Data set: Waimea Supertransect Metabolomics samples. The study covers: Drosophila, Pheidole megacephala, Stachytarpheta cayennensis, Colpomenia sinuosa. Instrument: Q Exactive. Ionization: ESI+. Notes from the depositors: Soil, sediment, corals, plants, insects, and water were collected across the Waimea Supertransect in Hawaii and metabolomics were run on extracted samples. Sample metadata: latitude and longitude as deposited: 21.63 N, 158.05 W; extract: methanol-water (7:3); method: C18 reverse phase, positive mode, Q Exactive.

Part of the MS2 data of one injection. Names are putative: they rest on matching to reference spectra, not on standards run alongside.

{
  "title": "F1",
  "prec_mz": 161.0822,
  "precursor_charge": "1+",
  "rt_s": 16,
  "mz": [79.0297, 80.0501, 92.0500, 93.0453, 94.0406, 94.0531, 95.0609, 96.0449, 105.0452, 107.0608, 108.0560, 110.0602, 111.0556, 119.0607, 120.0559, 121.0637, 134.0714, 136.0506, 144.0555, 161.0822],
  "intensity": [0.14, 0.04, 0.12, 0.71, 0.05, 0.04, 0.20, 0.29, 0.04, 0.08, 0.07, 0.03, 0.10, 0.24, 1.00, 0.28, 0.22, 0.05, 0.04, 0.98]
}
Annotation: The ion is C8H9N4+.
Annotated peaks: 79.0297 = C4H3N2+ (loss of C4H6N2); 80.0501 = C5H6N+ (loss of C3H3N3); 92.0500 = C6H6N+ (loss of C2H3N3); 93.0453 = C5H5N2+ (loss of C3H4N2); 94.0406 = C4H4N3+ (loss of C4H5N); 95.0609 = C5H7N2+ (loss of C3H2N2); 105.0452 = C6H5N2+ (loss of C2H4N2); 107.0608 = C6H7N2+ (loss of C2H2N2); 108.0560 = C5H6N3+ (loss of C3H3N); 119.0607 = C7H7N2+ (loss of CH2N2); 120.0559 = C6H6N3+ (loss of C2H3N); 121.0637 = C6H7N3+•; 134.0714 = C7H8N3+ (loss of HCN); 161.0822 = precursor

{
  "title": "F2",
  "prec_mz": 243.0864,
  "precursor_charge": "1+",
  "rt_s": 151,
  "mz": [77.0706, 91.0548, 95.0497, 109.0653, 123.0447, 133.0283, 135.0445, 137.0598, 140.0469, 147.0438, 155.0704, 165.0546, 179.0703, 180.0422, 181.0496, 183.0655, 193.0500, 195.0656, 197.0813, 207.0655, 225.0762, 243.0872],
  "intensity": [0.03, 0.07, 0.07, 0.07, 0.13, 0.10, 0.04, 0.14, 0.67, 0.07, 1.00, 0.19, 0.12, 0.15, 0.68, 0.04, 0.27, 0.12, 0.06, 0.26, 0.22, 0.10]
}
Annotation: Ion C11H15O6+, likely [M+H]+ of C11H14O6; structure open. Likely class: Organooxygen compounds.
Chance of each structure for C11H14O6 [M+H]+: 2,3-dihydroxy-1-(4-hydroxy-3,5-dimethoxyphenyl)propan-1-one, COc1cc(C(=O)C(O)CO)cc(OC)c1O: 0.48; methyl 2-hydroxy-2-(4-hydroxy-3,5-dimethoxyphenyl)acetate, COC(=O)C(O)c1cc(OC)c(O)c(OC)c1: 0.04; none of these: 0.48
Annotated peaks: 91.0548 = C7H7+; 95.0497 = C6H7O+; 109.0653 = C7H9O+; 123.0447 = C7H7O2+; 133.0283 = C8H5O2+; 135.0445 = C8H7O2+; 137.0598 = C8H9O2+; 140.0469 = C7H8O3+•; 147.0438 = C9H7O2+ (loss of C2H8O4); 155.0704 = C8H11O3+ (loss of C3H4O3); 165.0546 = C9H9O3+ (loss of C2H6O3); 179.0703 = C10H11O3+ (loss of CH2O2 + H2O); 180.0422 = C9H8O4+•; 181.0496 = C9H9O4+ (loss of C2H6O2); 183.0655 = C9H11O4+ (loss of C2H4O2); 193.0500 = C10H9O4+ (loss of CH6O2); 195.0656 = C10H11O4+ (loss of CH4O2); 197.0813 = C10H13O4+ (loss of CH2O2); 207.0655 = C11H11O4+ (loss of 2 H2O); 225.0762 = C11H13O5+ (loss of H2O); 243.0872 = precursor

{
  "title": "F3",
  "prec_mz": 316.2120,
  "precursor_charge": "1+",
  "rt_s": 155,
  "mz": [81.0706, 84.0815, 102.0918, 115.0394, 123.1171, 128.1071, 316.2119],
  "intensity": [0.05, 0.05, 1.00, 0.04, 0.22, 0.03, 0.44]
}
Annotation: Ion C16H30NO5+, likely [M+H]+ of C16H29NO5; structure open. Likely class: Fatty Acyls.
Chance of each structure for C16H29NO5 [M+H]+: COC(=O)CCC(=O)OCCN1C(C)(C)CC(O)CC1(C)C: 0.11; CC1(C)CC(OC(=O)CCCC(=O)O)CC(C)(C)N1CCO (in silico): 0.03; COC(=O)CCC(=O)OC1CC(C)(C)N(CCO)C(C)(C)C1 (in silico): 0.03; none of these: 0.83
Annotated peaks: 81.0706 = C6H9+; 84.0815 = C5H10N+; 102.0918 = C5H12NO+; 115.0394 = C5H7O3+; 123.1171 = C9H15+; 316.2119 = precursor

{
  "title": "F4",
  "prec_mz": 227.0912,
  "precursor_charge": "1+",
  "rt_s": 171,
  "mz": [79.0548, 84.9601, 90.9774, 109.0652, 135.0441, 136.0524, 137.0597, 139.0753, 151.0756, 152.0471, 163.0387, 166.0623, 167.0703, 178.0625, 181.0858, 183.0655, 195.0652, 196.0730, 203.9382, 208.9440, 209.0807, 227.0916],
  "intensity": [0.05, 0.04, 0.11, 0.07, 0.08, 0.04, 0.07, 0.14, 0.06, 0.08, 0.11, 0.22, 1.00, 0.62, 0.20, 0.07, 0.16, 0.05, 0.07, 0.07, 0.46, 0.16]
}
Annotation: The ion is C11H15O5+.
Annotated peaks: 79.0548 = C6H7+; 109.0652 = C7H9O+; 135.0441 = C8H7O2+ (loss of C3H8O3); 137.0597 = C8H9O2+ (loss of C3H6O3); 139.0753 = C8H11O2+ (loss of C3H4O3); 151.0756 = C9H11O2+ (loss of C2H4O3); 163.0387 = C9H7O3+ (loss of C2H8O2); 166.0623 = C9H10O3+•; 167.0703 = C9H11O3+ (loss of C2H4O2); 178.0625 = C10H10O3+•; 181.0858 = C10H13O3+ (loss of CH2O2); 183.0655 = C9H11O4+ (loss of C2H4O); 195.0652 = C10H11O4+ (loss of CH4O); 209.0807 = C11H13O4+ (loss of H2O); 227.0916 = precursor

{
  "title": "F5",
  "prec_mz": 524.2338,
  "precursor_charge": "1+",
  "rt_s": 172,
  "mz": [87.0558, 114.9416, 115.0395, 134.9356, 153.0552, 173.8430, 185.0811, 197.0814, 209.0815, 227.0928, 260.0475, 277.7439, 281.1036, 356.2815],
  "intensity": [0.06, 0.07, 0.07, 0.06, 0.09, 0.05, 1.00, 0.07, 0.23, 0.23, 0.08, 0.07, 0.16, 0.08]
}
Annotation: Ion C22H38NO13+, likely [M+NH4]+ of C22H34O13; structure open.
Annotated peaks: 115.0395 = C5H7O3+; 153.0552 = C8H9O3+; 185.0811 = C9H13O4+; 197.0814 = C10H13O4+; 209.0815 = C11H13O4+; 227.0928 = C11H15O5+; 281.1036 = C14H17O6+

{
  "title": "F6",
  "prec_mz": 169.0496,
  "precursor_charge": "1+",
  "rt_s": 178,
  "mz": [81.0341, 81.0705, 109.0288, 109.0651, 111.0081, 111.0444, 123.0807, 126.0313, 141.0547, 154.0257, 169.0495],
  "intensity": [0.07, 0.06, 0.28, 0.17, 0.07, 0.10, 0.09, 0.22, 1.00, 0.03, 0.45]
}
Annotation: The ion is C8H9O4+.
Annotated peaks: 81.0341 = C5H5O+ (loss of C3H4O3); 81.0705 = C6H9+ (loss of C2O4); 109.0288 = C6H5O2+ (loss of C2H4O2); 111.0081 = C5H3O3+ (loss of C3H6O); 111.0444 = C6H7O2+ (loss of C2H2O2); 126.0313 = C6H6O3+•; 141.0547 = C7H9O3+ (loss of CO); 169.0495 = precursor

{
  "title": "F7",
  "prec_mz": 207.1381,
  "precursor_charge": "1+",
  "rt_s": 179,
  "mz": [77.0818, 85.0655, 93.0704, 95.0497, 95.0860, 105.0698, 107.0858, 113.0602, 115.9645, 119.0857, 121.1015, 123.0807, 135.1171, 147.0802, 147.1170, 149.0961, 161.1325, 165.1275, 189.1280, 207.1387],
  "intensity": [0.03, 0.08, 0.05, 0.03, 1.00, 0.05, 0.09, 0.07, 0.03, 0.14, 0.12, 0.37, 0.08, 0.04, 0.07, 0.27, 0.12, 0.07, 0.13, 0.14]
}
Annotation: The ion is C13H19O2+.
Annotated peaks: 85.0655 = C5H9O+; 93.0704 = C7H9+; 95.0860 = C7H11+; 105.0698 = C8H9+; 107.0858 = C8H11+; 113.0602 = C6H9O2+ (loss of C7H10); 119.0857 = C9H11+ (loss of C4H8O2); 121.1015 = C9H13+ (loss of C4H6O2); 123.0807 = C8H11O+ (loss of C5H8O); 135.1171 = C10H15+ (loss of C3H4O2); 147.1170 = C11H15+ (loss of C2H4O2); 149.0961 = C10H13O+ (loss of C3H6O); 161.1325 = C12H17+ (loss of CH2O2); 165.1275 = C11H17O+ (loss of C2H2O); 189.1280 = C13H17O+ (loss of H2O); 207.1387 = precursor

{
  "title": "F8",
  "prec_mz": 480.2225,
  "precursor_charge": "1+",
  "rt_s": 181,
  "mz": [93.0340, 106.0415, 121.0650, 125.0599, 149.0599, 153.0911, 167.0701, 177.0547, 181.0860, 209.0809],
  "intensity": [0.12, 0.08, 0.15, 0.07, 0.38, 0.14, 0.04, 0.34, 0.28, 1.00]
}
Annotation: Ion C24H34NO9+, likely [M+NH4]+ of C24H30O9; structure open.
Annotated peaks: 93.0340 = C6H5O+; 121.0650 = C8H9O+; 125.0599 = C7H9O2+; 149.0599 = C9H9O2+; 153.0911 = C9H13O2+; 167.0701 = C9H11O3+; 177.0547 = C10H9O3+; 181.0860 = C10H13O3+; 209.0809 = C11H13O4+

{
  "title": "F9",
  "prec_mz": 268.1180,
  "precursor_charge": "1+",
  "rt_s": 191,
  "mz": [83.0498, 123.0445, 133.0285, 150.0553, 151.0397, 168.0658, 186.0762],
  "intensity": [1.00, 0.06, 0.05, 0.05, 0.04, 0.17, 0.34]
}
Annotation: Tentative composition C13H18NO5+.
Annotated peaks: 83.0498 = C5H7O+; 123.0445 = C7H7O2+; 133.0285 = C8H5O2+; 150.0553 = C8H8NO2+; 151.0397 = C8H7O3+; 168.0658 = C8H10NO3+; 186.0762 = C8H12NO4+ (loss of C5H6O)

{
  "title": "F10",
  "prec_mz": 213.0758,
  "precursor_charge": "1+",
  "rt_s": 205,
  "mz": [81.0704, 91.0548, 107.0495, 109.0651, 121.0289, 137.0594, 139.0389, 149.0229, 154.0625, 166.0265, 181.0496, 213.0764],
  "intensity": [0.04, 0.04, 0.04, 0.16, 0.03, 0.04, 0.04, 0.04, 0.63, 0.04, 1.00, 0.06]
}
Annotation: The ion is C10H13O5+. Likely class: Benzene and substituted derivatives.
Annotated peaks: 81.0704 = C6H9+; 91.0548 = C7H7+; 107.0495 = C7H7O+; 109.0651 = C7H9O+; 139.0389 = C7H7O3+ (loss of C3H6O2); 149.0229 = C8H5O3+ (loss of C2H8O2); 154.0625 = C8H10O3+•; 181.0496 = C9H9O4+ (loss of CH4O); 213.0764 = precursor

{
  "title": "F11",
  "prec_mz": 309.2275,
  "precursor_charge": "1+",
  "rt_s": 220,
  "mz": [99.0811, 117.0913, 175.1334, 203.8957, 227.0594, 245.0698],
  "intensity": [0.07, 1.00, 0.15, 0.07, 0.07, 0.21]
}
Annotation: Ion C15H33O6+, likely [M+H]+ of C15H32O6; structure open. Likely class: Organooxygen compounds.
Chance of each structure for C15H32O6 [M+H]+: PPG (5), CC(O)COC(C)COC(C)COC(C)COC(C)CO: 0.19; OCCCOCCCOCCCOCCCOCCCO: 0.10; CC(O)COCC(C)OC(C)COCC(C)OC(C)CO: 0.08; CC(O)COC(C)COCC(C)OCC(C)OCC(C)O: 0.05; CC(O)COCC(C)OCC(C)OCC(C)OCC(C)O (in silico): 0.03; none of these: 0.55
Annotated peaks: 99.0811 = C6H11O+; 117.0913 = C6H13O2+; 175.1334 = C9H19O3+

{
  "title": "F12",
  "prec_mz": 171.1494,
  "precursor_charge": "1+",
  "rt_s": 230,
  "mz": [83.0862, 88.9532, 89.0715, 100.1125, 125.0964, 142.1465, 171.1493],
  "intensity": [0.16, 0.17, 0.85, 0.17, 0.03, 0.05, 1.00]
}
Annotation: Ion C9H19N2O+, likely [M+H]+ of C9H18N2O; structure open.
Chance of each structure for C9H18N2O [M+H]+: 2-amino-N-cyclohexylpropanamide, CC(N)C(=O)NC1CCCCC1: 0.06; 2-(methylamino)-N-(1-methylcyclopentyl)acetamide, CNCC(=O)NC1(C)CCCC1: 0.04; 1-Cyclohexyl-3-ethylurea, CCNC(=O)NC1CCCCC1: 0.04; none of these: 0.86
Annotated peaks: 83.0862 = C6H11+ (loss of C3H8N2O); 89.0715 = C3H9N2O+ (loss of C6H10); 100.1125 = C6H14N+ (loss of C3H5NO); 171.1493 = precursor

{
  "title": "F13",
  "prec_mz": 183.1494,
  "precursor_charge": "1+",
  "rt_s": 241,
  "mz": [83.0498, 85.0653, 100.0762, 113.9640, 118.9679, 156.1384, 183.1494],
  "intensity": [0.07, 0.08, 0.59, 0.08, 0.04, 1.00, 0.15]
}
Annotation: The ion is C10H19N2O+.
Annotated peaks: 83.0498 = C5H7O+; 85.0653 = C5H9O+ (loss of C5H10N2); 100.0762 = C5H10NO+ (loss of C5H9N); 156.1384 = C9H18NO+ (loss of HCN); 183.1494 = precursor

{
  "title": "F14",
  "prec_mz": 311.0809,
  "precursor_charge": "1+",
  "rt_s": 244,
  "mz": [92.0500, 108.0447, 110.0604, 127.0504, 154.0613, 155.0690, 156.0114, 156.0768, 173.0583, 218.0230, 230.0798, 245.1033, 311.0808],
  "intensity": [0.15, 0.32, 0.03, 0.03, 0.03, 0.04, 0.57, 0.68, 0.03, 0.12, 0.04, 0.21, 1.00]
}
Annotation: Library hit: Sulfadimethoxine; C12H14N4O4S; [M+H]+; c1(OC)cc(NS(=O)(=O)c2ccc(N)cc2)nc(OC)n1. Stereochemistry is not determined. Compound class: Benzene and substituted derivatives.
Annotated peaks: 92.0500 = C6H6N+; 108.0447 = C6H6NO+; 110.0604 = C6H8NO+; 127.0504 = C5H7N2O2+; 154.0613 = C6H8N3O2+; 156.0114 = C6H6NO2S+; 156.0768 = C6H10N3O2+; 218.0230 = C6H8N3O4S+ (loss of C6H7N); 245.1033 = C12H13N4O2+ (loss of H2O2S); 311.0808 = precursor

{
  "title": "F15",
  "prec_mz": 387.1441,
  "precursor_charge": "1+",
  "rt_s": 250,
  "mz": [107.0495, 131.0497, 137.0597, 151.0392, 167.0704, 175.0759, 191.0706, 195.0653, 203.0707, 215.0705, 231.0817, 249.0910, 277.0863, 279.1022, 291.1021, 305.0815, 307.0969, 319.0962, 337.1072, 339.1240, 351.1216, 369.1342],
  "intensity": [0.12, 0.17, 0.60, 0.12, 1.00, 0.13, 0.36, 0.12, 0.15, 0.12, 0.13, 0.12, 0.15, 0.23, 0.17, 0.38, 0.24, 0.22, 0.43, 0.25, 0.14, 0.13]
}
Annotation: The ion is C21H23O7+.
Annotated peaks: 107.0495 = C7H7O+; 131.0497 = C9H7O+; 137.0597 = C8H9O2+; 151.0392 = C8H7O3+; 167.0704 = C9H11O3+; 175.0759 = C11H11O2+; 191.0706 = C11H11O3+; 195.0653 = C10H11O4+; 203.0707 = C12H11O3+; 215.0705 = C13H11O3+; 249.0910 = C17H13O2+; 277.0863 = C18H13O3+; 279.1022 = C18H15O3+; 291.1021 = C19H15O3+ (loss of C2H8O4); 305.0815 = C19H13O4+ (loss of C2H10O3); 307.0969 = C19H15O4+ (loss of C2H8O3); 337.1072 = C20H17O5+ (loss of CH6O2); 339.1240 = C20H19O5+ (loss of CH4O2); 369.1342 = C21H21O6+ (loss of H2O)

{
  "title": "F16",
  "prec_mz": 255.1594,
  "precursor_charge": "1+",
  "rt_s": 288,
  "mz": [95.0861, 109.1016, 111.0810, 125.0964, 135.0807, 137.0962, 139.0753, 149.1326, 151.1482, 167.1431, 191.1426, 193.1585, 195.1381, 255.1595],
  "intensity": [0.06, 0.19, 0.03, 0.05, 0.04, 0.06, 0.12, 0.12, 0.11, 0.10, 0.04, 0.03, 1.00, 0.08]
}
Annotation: The ion is C14H23O4+.
Annotated peaks: 95.0861 = C7H11+; 109.1016 = C8H13+; 125.0964 = C8H13O+; 137.0962 = C9H13O+; 139.0753 = C8H11O2+; 149.1326 = C11H17+; 151.1482 = C11H19+; 167.1431 = C11H19O+ (loss of C3H4O3); 195.1381 = C12H19O2+ (loss of C2H4O2); 255.1595 = precursor

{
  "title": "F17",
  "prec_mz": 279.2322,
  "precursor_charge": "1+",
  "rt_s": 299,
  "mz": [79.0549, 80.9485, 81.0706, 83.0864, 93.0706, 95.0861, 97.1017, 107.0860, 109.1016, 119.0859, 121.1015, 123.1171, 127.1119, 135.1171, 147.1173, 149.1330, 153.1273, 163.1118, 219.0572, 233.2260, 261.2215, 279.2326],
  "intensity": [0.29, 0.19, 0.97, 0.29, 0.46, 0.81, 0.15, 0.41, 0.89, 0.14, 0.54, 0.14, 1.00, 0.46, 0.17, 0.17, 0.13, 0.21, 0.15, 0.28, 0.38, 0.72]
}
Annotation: The ion is C18H31O2+.
Annotated peaks: 79.0549 = C6H7+; 81.0706 = C6H9+; 83.0864 = C6H11+; 93.0706 = C7H9+; 95.0861 = C7H11+; 97.1017 = C7H13+; 107.0860 = C8H11+; 109.1016 = C8H13+; 119.0859 = C9H11+; 121.1015 = C9H13+; 123.1171 = C9H15+; 127.1119 = C8H15O+; 135.1171 = C10H15+; 147.1173 = C11H15+; 149.1330 = C11H17+; 153.1273 = C10H17O+; 163.1118 = C11H15O+; 261.2215 = C18H29O+ (loss of H2O); 279.2326 = precursor

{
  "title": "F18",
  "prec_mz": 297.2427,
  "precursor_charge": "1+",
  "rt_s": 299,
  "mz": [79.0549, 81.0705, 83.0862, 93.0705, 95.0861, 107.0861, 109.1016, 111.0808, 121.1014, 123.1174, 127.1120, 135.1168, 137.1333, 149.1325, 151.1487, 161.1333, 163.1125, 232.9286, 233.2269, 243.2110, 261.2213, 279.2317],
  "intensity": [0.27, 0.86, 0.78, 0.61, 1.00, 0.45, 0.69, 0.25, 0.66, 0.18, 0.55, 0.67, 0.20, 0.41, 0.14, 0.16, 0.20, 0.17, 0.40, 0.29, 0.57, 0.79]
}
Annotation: The ion is C18H33O3+.
Annotated peaks: 79.0549 = C6H7+; 81.0705 = C6H9+; 83.0862 = C6H11+; 93.0705 = C7H9+; 95.0861 = C7H11+; 107.0861 = C8H11+; 109.1016 = C8H13+; 111.0808 = C7H11O+; 121.1014 = C9H13+; 123.1174 = C9H15+; 127.1120 = C8H15O+; 135.1168 = C10H15+; 137.1333 = C10H17+; 149.1325 = C11H17+; 151.1487 = C11H19+; 161.1333 = C12H17+; 163.1125 = C11H15O+; 233.2269 = C17H29+ (loss of CH2O2 + H2O); 243.2110 = C18H27+ (loss of 3 H2O); 261.2213 = C18H29O+ (loss of 2 H2O)

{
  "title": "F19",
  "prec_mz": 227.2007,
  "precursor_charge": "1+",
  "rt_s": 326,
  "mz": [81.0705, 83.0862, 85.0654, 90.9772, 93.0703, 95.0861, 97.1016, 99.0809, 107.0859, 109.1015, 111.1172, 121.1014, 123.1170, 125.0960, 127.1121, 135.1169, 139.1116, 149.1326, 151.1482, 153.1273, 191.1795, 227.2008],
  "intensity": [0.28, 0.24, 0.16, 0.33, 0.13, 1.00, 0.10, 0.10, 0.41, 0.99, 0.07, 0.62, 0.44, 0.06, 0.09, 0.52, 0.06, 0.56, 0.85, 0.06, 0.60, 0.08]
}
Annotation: The ion is C14H27O2+.
Annotated peaks: 81.0705 = C6H9+; 83.0862 = C6H11+; 85.0654 = C5H9O+; 93.0703 = C7H9+; 95.0861 = C7H11+; 97.1016 = C7H13+; 99.0809 = C6H11O+; 107.0859 = C8H11+; 109.1015 = C8H13+; 111.1172 = C8H15+; 121.1014 = C9H13+; 123.1170 = C9H15+; 125.0960 = C8H13O+; 127.1121 = C8H15O+; 139.1116 = C9H15O+ (loss of C5H12O); 149.1326 = C11H17+ (loss of C3H10O2); 151.1482 = C11H19+ (loss of C3H8O2); 153.1273 = C10H17O+ (loss of C4H10O); 191.1795 = C14H23+ (loss of 2 H2O); 227.2008 = precursor

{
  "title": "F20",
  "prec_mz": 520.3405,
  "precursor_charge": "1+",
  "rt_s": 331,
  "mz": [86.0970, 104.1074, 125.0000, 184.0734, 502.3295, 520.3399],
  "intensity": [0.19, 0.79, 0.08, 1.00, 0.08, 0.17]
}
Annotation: Lipid: LPC 18:2 (C26H50NO7P, [M+H]+).
Annotated peaks: 86.0970 = C5H12N+; 104.1074 = C5H14NO+; 125.0000 = C2H6O4P+; 184.0734 = C5H15NO4P+; 502.3295 = C26H49NO6P+ (loss of H2O); 520.3399 = precursor

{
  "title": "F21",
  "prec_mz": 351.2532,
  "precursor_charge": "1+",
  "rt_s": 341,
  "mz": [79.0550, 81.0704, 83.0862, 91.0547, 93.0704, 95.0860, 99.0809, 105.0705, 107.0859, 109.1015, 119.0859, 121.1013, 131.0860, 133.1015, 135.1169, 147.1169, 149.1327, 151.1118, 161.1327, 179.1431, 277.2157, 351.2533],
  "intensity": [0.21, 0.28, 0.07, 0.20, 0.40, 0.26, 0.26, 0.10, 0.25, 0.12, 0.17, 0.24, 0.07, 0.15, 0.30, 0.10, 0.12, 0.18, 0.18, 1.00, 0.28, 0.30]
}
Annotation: The ion is C21H35O4+.
Annotated peaks: 79.0550 = C6H7+; 81.0704 = C6H9+; 83.0862 = C6H11+; 91.0547 = C7H7+; 93.0704 = C7H9+; 95.0860 = C7H11+; 99.0809 = C6H11O+; 105.0705 = C8H9+; 107.0859 = C8H11+; 109.1015 = C8H13+; 119.0859 = C9H11+; 121.1013 = C9H13+; 131.0860 = C10H11+; 133.1015 = C10H13+; 135.1169 = C10H15+; 147.1169 = C11H15+; 149.1327 = C11H17+; 151.1118 = C10H15O+; 161.1327 = C12H17+; 179.1431 = C12H19O+; 351.2533 = precursor

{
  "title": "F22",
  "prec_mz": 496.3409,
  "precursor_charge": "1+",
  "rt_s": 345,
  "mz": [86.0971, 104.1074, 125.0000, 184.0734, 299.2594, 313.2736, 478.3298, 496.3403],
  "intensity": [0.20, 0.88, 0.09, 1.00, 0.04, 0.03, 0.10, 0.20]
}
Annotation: [M+H]+ of LPC 16:0, C24H50NO7P (rule-based lipid annotation). Branching and the place of the chain on the backbone are not determined.
Annotated peaks: 86.0971 = C5H12N+; 104.1074 = C5H14NO+; 125.0000 = C2H6O4P+; 184.0734 = C5H15NO4P+; 299.2594 = C18H35O3+; 478.3298 = C24H49NO6P+ (loss of H2O); 496.3403 = precursor

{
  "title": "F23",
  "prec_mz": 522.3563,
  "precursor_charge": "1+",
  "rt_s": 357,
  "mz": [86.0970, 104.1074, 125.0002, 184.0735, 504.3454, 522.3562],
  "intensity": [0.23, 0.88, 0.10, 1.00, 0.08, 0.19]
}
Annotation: Lipid: LPC 18:1 (C26H52NO7P, [M+H]+). Double-bond position and branching are not determined.
Annotated peaks: 86.0970 = C5H12N+; 104.1074 = C5H14NO+; 125.0002 = C2H6O4P+; 184.0735 = C5H15NO4P+; 504.3454 = C26H51NO6P+ (loss of H2O); 522.3562 = precursor

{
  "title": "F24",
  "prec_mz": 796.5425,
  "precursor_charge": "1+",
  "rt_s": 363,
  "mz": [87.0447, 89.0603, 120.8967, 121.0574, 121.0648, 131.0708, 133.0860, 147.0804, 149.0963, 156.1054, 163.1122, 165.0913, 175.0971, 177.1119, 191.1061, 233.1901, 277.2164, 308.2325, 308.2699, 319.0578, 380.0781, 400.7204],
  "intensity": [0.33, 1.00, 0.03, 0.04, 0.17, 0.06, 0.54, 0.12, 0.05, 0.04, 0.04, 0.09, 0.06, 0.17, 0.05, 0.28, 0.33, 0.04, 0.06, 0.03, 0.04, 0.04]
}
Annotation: Ion C40H78NO14+, likely [M+NH4]+ of C40H74O14; structure open.
Chance of each structure for C40H74O14 [M+NH4]+: Triton X-100.13, CC(C)(C)CC(C)(C)c1ccc(OCCOCCOCCOCCOCCOCCOCCOCCOCCOCCOCCOCCOCCO)cc1: 0.48; CCCCCCCCc1ccc(OCCOCCOCCOCCOCCOCCOCCOCCOCCOCCOCCOCCOCCO)cc1: 0.15; none of these: 0.37
Annotated peaks: 87.0447 = C4H7O2+; 89.0603 = C4H9O2+; 121.0648 = C8H9O+; 131.0708 = C6H11O3+; 133.0860 = C6H13O3+; 147.0804 = C10H11O+; 149.0963 = C10H13O+; 163.1122 = C11H15O+; 165.0913 = C10H13O2+; 175.0971 = C8H15O4+; 177.1119 = C8H17O4+; 233.1901 = C16H25O+; 277.2164 = C18H29O2+

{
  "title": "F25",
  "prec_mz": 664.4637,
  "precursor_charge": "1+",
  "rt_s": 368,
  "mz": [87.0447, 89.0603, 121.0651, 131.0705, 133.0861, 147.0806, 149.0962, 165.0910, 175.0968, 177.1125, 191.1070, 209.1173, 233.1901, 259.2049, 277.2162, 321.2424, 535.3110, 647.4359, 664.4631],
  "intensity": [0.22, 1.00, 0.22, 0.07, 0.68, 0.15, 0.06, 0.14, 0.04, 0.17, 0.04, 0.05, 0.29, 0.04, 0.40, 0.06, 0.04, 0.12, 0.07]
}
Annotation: Level 3: related to the [M+NH4]+ ion of Nonoxynol-9, CCCCCCCCCc1ccc(OCCOCCOCCOCCOCCOCCOCCOCCOCCO)cc1, with +CH2O (+30.0106 Da). Likely C34H62O11, observed as [M+NH4]+. The scaffold is a hypothesis.
Annotated peaks: 87.0447 = C4H7O2+; 89.0603 = C4H9O2+; 121.0651 = C8H9O+; 131.0705 = C6H11O3+; 133.0861 = C6H13O3+; 147.0806 = C10H11O+; 149.0962 = C10H13O+; 165.0910 = C10H13O2+; 175.0968 = C8H15O4+; 177.1125 = C8H17O4+; 191.1070 = C12H15O2+; 209.1173 = C12H17O3+; 277.2162 = C18H29O2+; 321.2424 = C20H33O3+; 664.4631 = precursor
